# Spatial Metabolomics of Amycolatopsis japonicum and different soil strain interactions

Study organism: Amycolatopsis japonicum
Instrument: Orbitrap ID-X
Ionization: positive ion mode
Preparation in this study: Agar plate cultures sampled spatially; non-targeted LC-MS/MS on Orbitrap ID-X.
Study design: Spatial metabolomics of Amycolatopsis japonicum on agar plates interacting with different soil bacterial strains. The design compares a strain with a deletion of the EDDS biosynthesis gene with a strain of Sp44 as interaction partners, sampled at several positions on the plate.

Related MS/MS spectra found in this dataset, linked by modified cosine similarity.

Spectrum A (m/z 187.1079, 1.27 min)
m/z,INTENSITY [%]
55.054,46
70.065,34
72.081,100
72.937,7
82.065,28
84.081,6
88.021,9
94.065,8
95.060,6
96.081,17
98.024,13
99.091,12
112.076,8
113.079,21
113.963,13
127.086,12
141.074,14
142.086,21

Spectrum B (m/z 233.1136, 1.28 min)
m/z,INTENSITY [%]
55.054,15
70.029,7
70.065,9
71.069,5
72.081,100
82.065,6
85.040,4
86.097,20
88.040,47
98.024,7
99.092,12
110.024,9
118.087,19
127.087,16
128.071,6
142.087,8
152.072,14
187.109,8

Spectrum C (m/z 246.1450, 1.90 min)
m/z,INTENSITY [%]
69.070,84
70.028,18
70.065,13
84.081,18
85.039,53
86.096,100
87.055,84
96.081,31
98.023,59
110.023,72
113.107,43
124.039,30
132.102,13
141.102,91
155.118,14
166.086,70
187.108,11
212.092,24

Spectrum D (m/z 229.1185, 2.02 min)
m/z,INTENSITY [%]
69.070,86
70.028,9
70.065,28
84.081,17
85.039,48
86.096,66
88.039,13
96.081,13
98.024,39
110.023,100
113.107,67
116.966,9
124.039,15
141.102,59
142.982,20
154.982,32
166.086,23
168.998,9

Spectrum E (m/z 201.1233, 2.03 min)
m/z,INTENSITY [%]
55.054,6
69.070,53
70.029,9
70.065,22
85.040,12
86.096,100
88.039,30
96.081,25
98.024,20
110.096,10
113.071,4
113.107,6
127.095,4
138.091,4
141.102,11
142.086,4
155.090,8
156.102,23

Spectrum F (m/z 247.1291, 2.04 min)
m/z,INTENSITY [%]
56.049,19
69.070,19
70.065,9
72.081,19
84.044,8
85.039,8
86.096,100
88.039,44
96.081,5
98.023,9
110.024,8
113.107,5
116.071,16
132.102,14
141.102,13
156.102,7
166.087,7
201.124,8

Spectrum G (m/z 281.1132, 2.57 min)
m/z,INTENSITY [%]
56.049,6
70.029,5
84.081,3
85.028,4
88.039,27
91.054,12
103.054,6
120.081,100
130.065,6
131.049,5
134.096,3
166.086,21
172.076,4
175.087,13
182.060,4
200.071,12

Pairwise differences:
B to F: +14.016, +CH2
C to F: +0.984, +O -HN
E to F: +46.006, +CH2O2
B to G: +48.000, +C4
D to C: +17.026, +H3N
A to E: +14.015, +CH2

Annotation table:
F: Tentative: aspartylleucine (C10H18N2O5, [M+H]+), CC(C)CC(NC(=O)C(N)CC(=O)O)C(=O)O, or a close isomer.
B: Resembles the [M+H]+ spectrum of aspartylleucine (CC(C)CC(NC(=O)C(N)CC(=O)O)C(=O)O, m/z 247.1288); the precursor differs by -CH2. Formula C9H16N2O5, [M+H]+. The link is tentative.
C: Ion formula C10H20N3O4+; adduct and structure open. Likely class: Carboxylic acids and derivatives.
E: Fragments: 86.096 C5H12N+, 69.070 C5H9+. Ion formula C9H17N2O3+; adduct and structure open. Confidence 0.98.
G: [M+H]+ of Asp-Phe (C13H16N2O5); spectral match. c1cccc(CC(NC(=O)C(N)CC(=O)O)C(=O)O)c1
D: C10H17N2O4+; most likely C10H16N2O4 as [M+H]+. No structure assigned. Confidence 0.85.
A: Ion formula C8H15N2O3+; adduct and structure open. Likely class: Carboxylic acids and derivatives. May be an in-source fragment.
